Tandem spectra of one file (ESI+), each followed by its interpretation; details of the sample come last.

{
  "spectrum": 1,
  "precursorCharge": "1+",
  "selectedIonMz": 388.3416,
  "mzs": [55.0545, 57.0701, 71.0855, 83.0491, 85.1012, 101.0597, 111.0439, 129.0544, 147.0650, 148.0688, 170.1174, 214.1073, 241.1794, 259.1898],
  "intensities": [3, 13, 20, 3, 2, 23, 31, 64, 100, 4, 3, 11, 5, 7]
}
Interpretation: C22H42O4, seen as [M+NH4]+; assigned to Di(2-ethylhexyl) adipate, CCCCC(CC)COC(=O)CCCCC(=O)OCC(CC)CCCC. Class: Fatty Acyls. RT 553 s.
Possible structures for C22H42O4 [M+NH4]+ (probability): Di(2-ethylhexyl) adipate, CCCCC(CC)COC(=O)CCCCC(=O)OCC(CC)CCCC: 92% | something else: 8%
Peak formulas, by exact mass: 57.0701 C4H9+ (piece *CCCC) | 71.0855 C5H11+ | 101.0597 C5H9O2+ | 111.0439 C6H7O2+ | 129.0544 C6H9O3+ | 147.0650 C6H11O4+ | 259.1898 C14H27O4+ (piece *OC(=O)CCCCC(=O)OCC(CC)CCCC)

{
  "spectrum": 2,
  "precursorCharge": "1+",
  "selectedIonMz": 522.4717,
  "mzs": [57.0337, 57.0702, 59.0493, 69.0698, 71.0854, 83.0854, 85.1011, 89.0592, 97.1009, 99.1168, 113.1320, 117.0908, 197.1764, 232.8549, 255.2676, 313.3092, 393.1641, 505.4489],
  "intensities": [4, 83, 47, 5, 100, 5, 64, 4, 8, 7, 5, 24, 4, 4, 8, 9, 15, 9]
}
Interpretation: C29H64NO6+; most likely C29H60O6 as [M+NH4]+. No structure assigned. RT 582 s.
Possible structures for C29H60O6 [M+NH4]+ (probability): CCCCCCCCCCCCCCOCC(C)OCC(C)OCC(C)OCC(C)OCC(C)O (in silico): 15% | something else: 85%
Peak formulas, by exact mass: 57.0702 C4H9+ | 59.0493 C3H7O+ | 69.0698 C5H9+ | 71.0854 C5H11+ | 83.0854 C6H11+ | 85.1011 C6H13+ | 97.1009 C7H13+ | 99.1168 C7H15+ | 113.1320 C8H17+ | 117.0908 C6H13O2+ | 255.2676 C17H35O+

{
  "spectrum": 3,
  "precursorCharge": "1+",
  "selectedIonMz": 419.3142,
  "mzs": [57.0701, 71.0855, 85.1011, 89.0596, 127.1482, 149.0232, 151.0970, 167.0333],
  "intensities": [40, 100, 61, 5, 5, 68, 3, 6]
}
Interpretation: Composition C26H43O4+; not identified further. Class: Benzene and substituted derivatives. RT 574 s.
Peak formulas, by exact mass: 57.0701 C4H9+ | 71.0855 C5H11+ | 85.1011 C6H13+ | 127.1482 C9H19+ | 149.0232 C8H5O3+ | 167.0333 C8H7O4+

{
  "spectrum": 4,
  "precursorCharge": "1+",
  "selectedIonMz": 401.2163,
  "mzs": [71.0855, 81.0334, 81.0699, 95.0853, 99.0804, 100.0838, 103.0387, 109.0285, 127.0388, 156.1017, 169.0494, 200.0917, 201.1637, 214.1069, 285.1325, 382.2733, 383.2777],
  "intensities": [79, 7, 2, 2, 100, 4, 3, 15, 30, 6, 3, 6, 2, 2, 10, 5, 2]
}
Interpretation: C20H33O8+; most likely C20H32O8 as [M+H]+. No structure assigned. RT 544 s.
Peak formulas, by exact mass: 71.0855 C5H11+ | 81.0334 C5H5O+ | 99.0804 C6H11O+ | 109.0285 C6H5O2+ | 127.0388 C6H7O3+ | 285.1325 C14H21O6+ (loss of C6H12O2)

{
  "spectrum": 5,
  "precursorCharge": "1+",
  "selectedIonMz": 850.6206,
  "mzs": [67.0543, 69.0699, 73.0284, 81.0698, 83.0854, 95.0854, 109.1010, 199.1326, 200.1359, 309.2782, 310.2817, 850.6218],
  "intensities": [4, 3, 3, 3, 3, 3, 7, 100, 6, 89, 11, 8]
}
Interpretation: Not annotated. RT 559 s.

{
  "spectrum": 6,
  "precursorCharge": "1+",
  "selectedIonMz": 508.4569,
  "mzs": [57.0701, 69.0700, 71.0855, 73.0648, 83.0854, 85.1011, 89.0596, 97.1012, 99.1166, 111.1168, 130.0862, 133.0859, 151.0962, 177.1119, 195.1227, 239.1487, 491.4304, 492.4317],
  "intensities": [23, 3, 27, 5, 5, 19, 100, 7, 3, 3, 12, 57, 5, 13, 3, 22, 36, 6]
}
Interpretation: C28H62NO6+; most likely C28H58O6 as [M+NH4]+. No structure assigned. RT 565 s.
Possible structures for C28H58O6 [M+NH4]+ (probability): 2-[2-[2-[2-(2-octadecoxyethoxy)ethoxy]ethoxy]ethoxy]ethanol, CCCCCCCCCCCCCCCCCCOCCOCCOCCOCCOCCO: 49% | something else: 51%
Peak formulas, by exact mass: 57.0701 C4H9+ | 71.0855 C5H11+ | 73.0648 C4H9O+ | 83.0854 C6H11+ | 85.1011 C6H13+ | 97.1012 C7H13+ | 151.0962 C6H15O4+ | 239.1487 C10H23O6+ | 491.4304 C28H59O6+ (loss of NH3)

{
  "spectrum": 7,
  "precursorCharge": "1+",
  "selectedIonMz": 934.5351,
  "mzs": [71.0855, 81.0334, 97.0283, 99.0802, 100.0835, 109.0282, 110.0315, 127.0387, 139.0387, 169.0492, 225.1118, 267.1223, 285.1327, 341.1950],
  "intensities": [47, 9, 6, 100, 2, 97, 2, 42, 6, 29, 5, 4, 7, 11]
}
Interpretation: C46H80NO18+; most likely C46H76O18 as [M+NH4]+. No structure assigned. RT 560 s.
Peak formulas, by exact mass: 71.0855 C5H11+ | 81.0334 C5H5O+ | 97.0283 C5H5O2+ | 99.0802 C6H11O+ | 109.0282 C6H5O2+ | 127.0387 C6H7O3+ | 139.0387 C7H7O3+ | 169.0492 C8H9O4+ | 225.1118 C12H17O4+ | 285.1327 C14H21O6+ | 341.1950 C18H29O6+

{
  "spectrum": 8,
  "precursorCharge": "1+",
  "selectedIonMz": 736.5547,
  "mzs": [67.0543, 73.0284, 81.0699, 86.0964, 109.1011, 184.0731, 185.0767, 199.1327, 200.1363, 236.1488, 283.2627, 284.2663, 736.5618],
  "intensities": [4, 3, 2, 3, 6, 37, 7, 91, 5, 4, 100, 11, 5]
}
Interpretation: Not annotated. RT 558 s.

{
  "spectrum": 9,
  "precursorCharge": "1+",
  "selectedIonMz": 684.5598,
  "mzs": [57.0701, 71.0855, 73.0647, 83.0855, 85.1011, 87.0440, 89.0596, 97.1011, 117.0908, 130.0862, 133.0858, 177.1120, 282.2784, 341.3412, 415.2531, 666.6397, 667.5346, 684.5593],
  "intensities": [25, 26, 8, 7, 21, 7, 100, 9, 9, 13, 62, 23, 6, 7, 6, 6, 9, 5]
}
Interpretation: Composition C36H78NO10+; not identified further. Class: Organooxygen compounds. RT 559 s.
Peak formulas, by exact mass: 57.0701 C4H9+ | 71.0855 C5H11+ | 73.0647 C4H9O+ | 83.0855 C6H11+ | 85.1011 C6H13+ | 87.0440 C4H7O2+ | 97.1011 C7H13+ | 117.0908 C6H13O2+ | 282.2784 C18H36NO+ | 341.3412 C22H45O2+ | 415.2531 C18H39O10+ | 667.5346 C36H75O10+ (loss of NH3) | 684.5593 C36H78NO10+ precursor

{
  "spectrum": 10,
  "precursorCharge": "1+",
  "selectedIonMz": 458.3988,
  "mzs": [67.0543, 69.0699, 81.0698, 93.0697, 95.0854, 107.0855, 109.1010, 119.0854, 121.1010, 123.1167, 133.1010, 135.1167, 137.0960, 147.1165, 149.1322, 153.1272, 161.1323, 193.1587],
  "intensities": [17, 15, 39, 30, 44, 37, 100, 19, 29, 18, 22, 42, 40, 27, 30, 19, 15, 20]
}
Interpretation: C30H52NO2+; most likely C30H48O2 as [M+NH4]+. No structure assigned. RT 568 s.
Peak formulas, by exact mass: 67.0543 C5H7+ | 69.0699 C5H9+ | 81.0698 C6H9+ | 93.0697 C7H9+ | 95.0854 C7H11+ | 107.0855 C8H11+ | 109.1010 C8H13+ | 119.0854 C9H11+ | 121.1010 C9H13+ | 123.1167 C9H15+ | 133.1010 C10H13+ | 135.1167 C10H15+ | 137.0960 C9H13O+ | 147.1165 C11H15+ | 149.1322 C11H17+ | 153.1272 C10H17O+ | 161.1323 C12H17+ | 193.1587 C13H21O+

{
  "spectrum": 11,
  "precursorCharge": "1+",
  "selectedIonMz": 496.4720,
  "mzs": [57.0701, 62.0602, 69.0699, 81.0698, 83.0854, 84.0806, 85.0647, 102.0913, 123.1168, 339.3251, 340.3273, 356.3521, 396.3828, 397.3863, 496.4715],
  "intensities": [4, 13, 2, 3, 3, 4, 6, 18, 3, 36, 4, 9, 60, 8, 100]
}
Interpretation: C31H62NO3+; most likely C31H61NO3 as [M+H]+. No structure assigned. RT 538 s.
Possible structures for C31H61NO3 [M+H]+ (probability): CCCCCCCCCCCCCCCCCCCC(=O)OCCN1C(C)(C)CC(O)CC1(C)C (in silico): 15% | something else: 85%
Peak formulas, by exact mass: 57.0701 C4H9+ | 62.0602 C2H8NO+ | 81.0698 C6H9+ | 83.0854 C6H11+ | 84.0806 C5H10N+ | 85.0647 C5H9O+ | 102.0913 C5H12NO+ | 123.1168 C9H15+ | 339.3251 C22H43O2+ (loss of C9H19NO) | 356.3521 C22H46NO2+ (loss of C9H16O) | 396.3828 C25H50NO2+ (loss of C6H12O) | 496.4715 C31H62NO3+ precursor

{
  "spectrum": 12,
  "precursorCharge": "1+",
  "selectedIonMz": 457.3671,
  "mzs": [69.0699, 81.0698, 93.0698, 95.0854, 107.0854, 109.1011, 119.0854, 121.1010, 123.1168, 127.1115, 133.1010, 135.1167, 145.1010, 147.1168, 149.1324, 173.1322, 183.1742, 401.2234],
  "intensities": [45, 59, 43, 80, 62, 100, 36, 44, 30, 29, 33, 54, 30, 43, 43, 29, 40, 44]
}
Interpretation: C30H49O3+; most likely C30H48O3 as [M+H]+. No structure assigned. RT 532 s.
Peak formulas, by exact mass: 69.0699 C5H9+ | 81.0698 C6H9+ | 93.0698 C7H9+ | 95.0854 C7H11+ | 107.0854 C8H11+ | 109.1011 C8H13+ | 119.0854 C9H11+ | 121.1010 C9H13+ | 123.1168 C9H15+ | 127.1115 C8H15O+ | 133.1010 C10H13+ | 135.1167 C10H15+ | 145.1010 C11H13+ | 147.1168 C11H15+ | 149.1324 C11H17+ | 173.1322 C13H17+ | 183.1742 C12H23O+

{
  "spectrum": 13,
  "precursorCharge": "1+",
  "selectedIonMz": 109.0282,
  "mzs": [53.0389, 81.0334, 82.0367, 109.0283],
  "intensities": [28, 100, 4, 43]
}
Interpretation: Composition C6H5O2+; not identified further. RT 534 s.
Peak formulas, by exact mass: 53.0389 C4H5+ (loss of C2O2) | 81.0334 C5H5O+ (loss of CO) | 109.0283 C6H5O2+ precursor

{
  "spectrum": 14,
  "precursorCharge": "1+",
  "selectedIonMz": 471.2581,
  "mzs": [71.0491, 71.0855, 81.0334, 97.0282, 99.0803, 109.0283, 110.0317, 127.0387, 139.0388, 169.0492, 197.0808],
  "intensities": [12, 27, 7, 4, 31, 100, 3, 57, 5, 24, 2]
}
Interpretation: Tentative composition C24H39O9+. RT 539 s.
Peak formulas, by exact mass: 71.0491 C4H7O+ | 71.0855 C5H11+ | 81.0334 C5H5O+ | 97.0282 C5H5O2+ | 99.0803 C6H11O+ | 109.0283 C6H5O2+ | 127.0387 C6H7O3+ | 139.0388 C7H7O3+ | 169.0492 C8H9O4+

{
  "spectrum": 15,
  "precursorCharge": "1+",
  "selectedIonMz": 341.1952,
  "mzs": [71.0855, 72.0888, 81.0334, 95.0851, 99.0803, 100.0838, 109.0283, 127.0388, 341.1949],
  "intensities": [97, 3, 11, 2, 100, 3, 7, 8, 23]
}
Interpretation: Composition C18H29O6+; not identified further. Possibly formed in the source. RT 546 s.
Peak formulas, by exact mass: 71.0855 C5H11+ | 81.0334 C5H5O+ | 99.0803 C6H11O+ | 109.0283 C6H5O2+ | 127.0388 C6H7O3+ | 341.1949 C18H29O6+ precursor

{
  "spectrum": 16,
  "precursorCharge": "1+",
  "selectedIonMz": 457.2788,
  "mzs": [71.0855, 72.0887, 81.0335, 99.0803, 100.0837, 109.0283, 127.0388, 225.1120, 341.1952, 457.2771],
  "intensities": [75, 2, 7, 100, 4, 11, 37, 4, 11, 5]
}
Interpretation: Composition C24H41O8+; not identified further. RT 546 s.
Peak formulas, by exact mass: 71.0855 C5H11+ | 81.0335 C5H5O+ | 99.0803 C6H11O+ | 109.0283 C6H5O2+ | 127.0388 C6H7O3+ | 341.1952 C18H29O6+ (loss of C6H12O2) | 457.2771 C24H41O8+ precursor

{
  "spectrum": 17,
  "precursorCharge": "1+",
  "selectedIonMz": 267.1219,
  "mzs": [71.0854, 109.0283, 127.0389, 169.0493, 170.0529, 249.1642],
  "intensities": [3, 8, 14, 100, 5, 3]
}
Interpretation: C14H19O5+; most likely C14H18O5 as [M+H]+. No structure assigned. RT 536 s.
Peak formulas, by exact mass: 109.0283 C6H5O2+ (loss of C8H14O3) | 127.0389 C6H7O3+ (loss of C8H12O2) | 169.0493 C8H9O4+ (loss of C6H10O)

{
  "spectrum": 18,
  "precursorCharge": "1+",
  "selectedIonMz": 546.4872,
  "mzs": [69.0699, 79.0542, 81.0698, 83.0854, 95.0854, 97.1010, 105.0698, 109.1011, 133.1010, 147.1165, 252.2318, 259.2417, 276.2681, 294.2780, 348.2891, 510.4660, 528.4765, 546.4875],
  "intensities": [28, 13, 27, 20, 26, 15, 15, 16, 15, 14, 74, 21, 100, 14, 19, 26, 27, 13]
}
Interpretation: Composition C35H64NO3+; not identified further. RT 567 s.
Peak formulas, by exact mass: 69.0699 C5H9+ | 79.0542 C6H7+ | 81.0698 C6H9+ | 83.0854 C6H11+ | 95.0854 C7H11+ | 97.1010 C7H13+ | 105.0698 C8H9+ | 109.1011 C8H13+ | 133.1010 C10H13+ | 147.1165 C11H15+ | 252.2318 C16H30NO+ | 259.2417 C19H31+ | 276.2681 C19H34N+ | 294.2780 C19H36NO+ | 348.2891 C22H38NO2+ (loss of C13H26O) | 510.4660 C35H60NO+ (loss of 2 H2O) | 528.4765 C35H62NO2+ (loss of H2O) | 546.4875 C35H64NO3+ precursor

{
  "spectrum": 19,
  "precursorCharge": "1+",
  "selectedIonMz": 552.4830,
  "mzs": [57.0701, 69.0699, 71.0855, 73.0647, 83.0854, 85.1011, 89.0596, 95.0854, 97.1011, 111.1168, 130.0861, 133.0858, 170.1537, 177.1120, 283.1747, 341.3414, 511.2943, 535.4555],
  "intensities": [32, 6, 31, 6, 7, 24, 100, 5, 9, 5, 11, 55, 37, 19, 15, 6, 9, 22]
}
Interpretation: Composition C30H66NO7+; not identified further. RT 564 s.
Peak formulas, by exact mass: 57.0701 C4H9+ | 69.0699 C5H9+ | 71.0855 C5H11+ | 73.0647 C4H9O+ | 83.0854 C6H11+ | 85.1011 C6H13+ | 95.0854 C7H11+ | 97.1011 C7H13+ | 111.1168 C8H15+ | 170.1537 C10H20NO+ | 283.1747 C12H27O7+ | 535.4555 C30H63O7+ (loss of NH3)

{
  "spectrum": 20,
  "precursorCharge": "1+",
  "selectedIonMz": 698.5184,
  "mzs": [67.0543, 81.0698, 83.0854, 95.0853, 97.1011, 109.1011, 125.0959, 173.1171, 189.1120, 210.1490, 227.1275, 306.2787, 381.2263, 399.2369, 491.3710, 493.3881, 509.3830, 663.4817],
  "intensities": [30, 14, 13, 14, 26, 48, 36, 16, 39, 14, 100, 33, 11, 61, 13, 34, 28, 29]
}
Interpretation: Composition C39H72NO9+; not identified further. RT 570 s.
Peak formulas, by exact mass: 67.0543 C5H7+ | 81.0698 C6H9+ | 83.0854 C6H11+ | 95.0853 C7H11+ | 97.1011 C7H13+ | 109.1011 C8H13+ | 125.0959 C8H13O+ | 173.1171 C9H17O3+ | 189.1120 C9H17O4+ | 210.1490 C12H20NO2+ | 227.1275 C12H19O4+ | 306.2787 C20H36NO+ | 381.2263 C21H33O6+ | 399.2369 C21H35O7+ | 491.3710 C30H51O5+ | 493.3881 C30H53O5+ | 509.3830 C30H53O6+ (loss of C9H19NO3) | 663.4817 C39H67O8+ (loss of H2O + NH3)

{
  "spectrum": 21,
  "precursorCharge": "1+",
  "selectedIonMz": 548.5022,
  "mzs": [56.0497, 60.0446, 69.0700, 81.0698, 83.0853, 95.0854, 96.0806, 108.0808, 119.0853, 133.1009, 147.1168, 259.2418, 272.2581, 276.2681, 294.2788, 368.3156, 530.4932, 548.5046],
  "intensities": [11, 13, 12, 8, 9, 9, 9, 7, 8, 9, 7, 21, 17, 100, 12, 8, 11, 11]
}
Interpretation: Composition C35H66NO3+; not identified further. RT 580 s.
Peak formulas, by exact mass: 56.0497 C3H6N+ | 60.0446 C2H6NO+ | 69.0700 C5H9+ | 81.0698 C6H9+ | 83.0853 C6H11+ | 95.0854 C7H11+ | 96.0806 C6H10N+ | 108.0808 C7H10N+ | 119.0853 C9H11+ | 133.1009 C10H13+ | 147.1168 C11H15+ | 259.2418 C19H31+ | 272.2581 C16H34NO2+ | 276.2681 C19H34N+ | 294.2788 C19H36NO+ | 368.3156 C22H42NO3+ (loss of C13H24) | 530.4932 C35H64NO2+ (loss of H2O) | 548.5046 C35H66NO3+ precursor

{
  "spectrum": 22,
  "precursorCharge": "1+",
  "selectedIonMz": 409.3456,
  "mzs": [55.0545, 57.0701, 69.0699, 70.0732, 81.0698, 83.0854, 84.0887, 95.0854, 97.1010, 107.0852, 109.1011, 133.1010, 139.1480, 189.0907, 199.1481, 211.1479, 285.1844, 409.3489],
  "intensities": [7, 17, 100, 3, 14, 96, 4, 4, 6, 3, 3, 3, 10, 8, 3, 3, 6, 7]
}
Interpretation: Composition C29H45O+; not identified further. Class: Steroids and steroid derivatives. RT 541 s.
Peak formulas, by exact mass: 55.0545 C4H7+ | 57.0701 C4H9+ | 69.0699 C5H9+ | 81.0698 C6H9+ | 83.0854 C6H11+ | 97.1010 C7H13+ | 139.1480 C10H19+ | 409.3489 C29H45O+ precursor

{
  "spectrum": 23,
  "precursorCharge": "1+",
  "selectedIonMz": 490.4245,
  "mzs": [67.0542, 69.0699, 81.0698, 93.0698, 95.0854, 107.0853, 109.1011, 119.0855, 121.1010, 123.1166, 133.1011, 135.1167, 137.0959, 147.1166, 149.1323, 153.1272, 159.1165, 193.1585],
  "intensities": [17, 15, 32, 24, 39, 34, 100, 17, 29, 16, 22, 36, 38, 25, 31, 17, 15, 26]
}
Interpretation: Composition C31H56NO3+; not identified further. RT 554 s.
Peak formulas, by exact mass: 67.0542 C5H7+ | 69.0699 C5H9+ | 81.0698 C6H9+ | 93.0698 C7H9+ | 95.0854 C7H11+ | 107.0853 C8H11+ | 109.1011 C8H13+ | 119.0855 C9H11+ | 121.1010 C9H13+ | 123.1166 C9H15+ | 133.1011 C10H13+ | 135.1167 C10H15+ | 137.0959 C9H13O+ | 147.1166 C11H15+ | 149.1323 C11H17+ | 153.1272 C10H17O+ | 159.1165 C12H15+ | 193.1585 C13H21O+

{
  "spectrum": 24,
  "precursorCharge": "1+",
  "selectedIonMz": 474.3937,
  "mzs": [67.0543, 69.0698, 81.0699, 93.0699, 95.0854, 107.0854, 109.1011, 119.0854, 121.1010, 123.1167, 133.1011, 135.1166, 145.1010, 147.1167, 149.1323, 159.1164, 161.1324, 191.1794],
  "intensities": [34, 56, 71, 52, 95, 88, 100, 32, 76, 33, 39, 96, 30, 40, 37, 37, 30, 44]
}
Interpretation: Composition C30H52NO3+; not identified further. RT 551 s.
Peak formulas, by exact mass: 67.0543 C5H7+ | 69.0698 C5H9+ | 81.0699 C6H9+ | 93.0699 C7H9+ | 95.0854 C7H11+ | 107.0854 C8H11+ | 109.1011 C8H13+ | 119.0854 C9H11+ | 121.1010 C9H13+ | 123.1167 C9H15+ | 133.1011 C10H13+ | 135.1166 C10H15+ | 145.1010 C11H13+ | 147.1167 C11H15+ | 149.1323 C11H17+ | 159.1164 C12H15+ | 161.1324 C12H17+ | 191.1794 C14H23+

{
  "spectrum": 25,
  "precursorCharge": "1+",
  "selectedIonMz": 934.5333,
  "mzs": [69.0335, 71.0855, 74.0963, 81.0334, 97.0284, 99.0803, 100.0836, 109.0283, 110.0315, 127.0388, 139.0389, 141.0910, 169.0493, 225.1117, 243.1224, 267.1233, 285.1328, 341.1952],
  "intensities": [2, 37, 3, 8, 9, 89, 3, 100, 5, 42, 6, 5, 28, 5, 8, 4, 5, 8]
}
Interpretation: C46H80NO18+; most likely C46H76O18 as [M+NH4]+. No structure assigned. RT 538 s.
Peak formulas, by exact mass: 71.0855 C5H11+ | 81.0334 C5H5O+ | 97.0284 C5H5O2+ | 99.0803 C6H11O+ | 109.0283 C6H5O2+ | 127.0388 C6H7O3+ | 139.0389 C7H7O3+ | 141.0910 C8H13O2+ | 169.0493 C8H9O4+ | 225.1117 C12H17O4+ | 243.1224 C12H19O5+ | 285.1328 C14H21O6+ | 341.1952 C18H29O6+

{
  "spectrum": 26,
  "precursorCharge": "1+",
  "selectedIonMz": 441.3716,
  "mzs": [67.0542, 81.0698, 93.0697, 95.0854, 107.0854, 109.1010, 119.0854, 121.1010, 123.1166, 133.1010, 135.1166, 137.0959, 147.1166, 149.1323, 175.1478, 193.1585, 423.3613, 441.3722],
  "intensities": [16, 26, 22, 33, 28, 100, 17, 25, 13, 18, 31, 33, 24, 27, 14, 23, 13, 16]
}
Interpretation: C30H49O2+; most likely C30H48O2 as [M+H]+. No structure assigned. Class: Prenol lipids. RT 554 s.
Peak formulas, by exact mass: 67.0542 C5H7+ | 81.0698 C6H9+ | 93.0697 C7H9+ | 95.0854 C7H11+ | 107.0854 C8H11+ | 109.1010 C8H13+ | 119.0854 C9H11+ | 121.1010 C9H13+ | 123.1166 C9H15+ | 133.1010 C10H13+ | 135.1166 C10H15+ | 137.0959 C9H13O+ | 147.1166 C11H15+ | 149.1323 C11H17+ | 175.1478 C13H19+ | 193.1585 C13H21O+ | 423.3613 C30H47O+ (loss of H2O) | 441.3722 C30H49O2+ precursor

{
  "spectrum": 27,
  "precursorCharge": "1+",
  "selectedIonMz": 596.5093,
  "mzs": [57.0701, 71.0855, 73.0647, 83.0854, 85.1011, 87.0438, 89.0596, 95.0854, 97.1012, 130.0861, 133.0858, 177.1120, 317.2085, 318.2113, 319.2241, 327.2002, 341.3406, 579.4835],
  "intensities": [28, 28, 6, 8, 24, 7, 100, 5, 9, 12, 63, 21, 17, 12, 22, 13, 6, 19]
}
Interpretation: C32H70NO8+; most likely C32H66O8 as [M+NH4]+. No structure assigned. RT 565 s.
Possible structures for C32H66O8 [M+NH4]+ (probability): CCCCCCCCCCCCCCCCCCOCCOCCOCCOCCOCCOCCOCCO: 51% | something else: 49%
Peak formulas, by exact mass: 57.0701 C4H9+ | 71.0855 C5H11+ | 73.0647 C4H9O+ | 83.0854 C6H11+ | 85.1011 C6H13+ | 87.0438 C4H7O2+ | 95.0854 C7H11+ | 97.1012 C7H13+ | 327.2002 C14H31O8+ | 579.4835 C32H67O8+ (loss of NH3)

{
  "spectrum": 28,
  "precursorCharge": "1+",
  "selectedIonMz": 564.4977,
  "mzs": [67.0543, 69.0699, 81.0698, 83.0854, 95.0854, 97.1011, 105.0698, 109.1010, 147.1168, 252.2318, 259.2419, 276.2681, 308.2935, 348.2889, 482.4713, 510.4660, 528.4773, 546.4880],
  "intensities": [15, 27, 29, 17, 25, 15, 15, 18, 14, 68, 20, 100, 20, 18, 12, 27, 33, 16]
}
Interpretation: Composition C35H66NO4+; not identified further. RT 567 s.
Peak formulas, by exact mass: 67.0543 C5H7+ | 69.0699 C5H9+ | 81.0698 C6H9+ | 83.0854 C6H11+ | 95.0854 C7H11+ | 97.1011 C7H13+ | 105.0698 C8H9+ | 109.1010 C8H13+ | 147.1168 C11H15+ | 252.2318 C16H30NO+ | 259.2419 C19H31+ | 276.2681 C19H34N+ | 308.2935 C20H38NO+ | 348.2889 C22H38NO2+ | 482.4713 C34H60N+ (loss of CH6O4) | 510.4660 C35H60NO+ (loss of 3 H2O) | 528.4773 C35H62NO2+ (loss of 2 H2O) | 546.4880 C35H64NO3+ (loss of H2O)

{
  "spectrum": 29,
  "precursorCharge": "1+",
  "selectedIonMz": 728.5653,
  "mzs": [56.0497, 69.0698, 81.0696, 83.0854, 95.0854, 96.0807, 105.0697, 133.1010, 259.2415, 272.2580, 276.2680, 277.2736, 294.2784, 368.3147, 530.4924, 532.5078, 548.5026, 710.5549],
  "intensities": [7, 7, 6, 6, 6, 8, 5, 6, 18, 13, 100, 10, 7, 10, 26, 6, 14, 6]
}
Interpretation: Lipid HexCer 35:2;O3 (C41H77NO9, [M+H]+); chains and positions are not fixed. RT 584 s.
Peak formulas, by exact mass: 56.0497 C3H6N+ | 69.0698 C5H9+ | 81.0696 C6H9+ | 83.0854 C6H11+ | 95.0854 C7H11+ | 96.0807 C6H10N+ | 105.0697 C8H9+ | 133.1010 C10H13+ | 259.2415 C19H31+ | 272.2580 C16H34NO2+ | 276.2680 C19H34N+ | 294.2784 C19H36NO+ | 368.3147 C22H42NO3+ | 530.4924 C35H64NO2+ (loss of C6H14O7) | 532.5078 C35H66NO2+ (loss of C6H12O7) | 548.5026 C35H66NO3+ (loss of C6H12O6) | 710.5549 C41H76NO8+ (loss of H2O)

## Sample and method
Mass spectrometer: Q Exactive
Study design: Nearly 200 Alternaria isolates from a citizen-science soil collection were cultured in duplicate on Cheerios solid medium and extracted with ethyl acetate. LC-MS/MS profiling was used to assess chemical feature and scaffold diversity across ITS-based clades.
Run type: blank
Method: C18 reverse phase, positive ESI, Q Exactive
Study: Chemical and Genetic Fungal Diversity
Tags: LCMS, ALTERNARIA
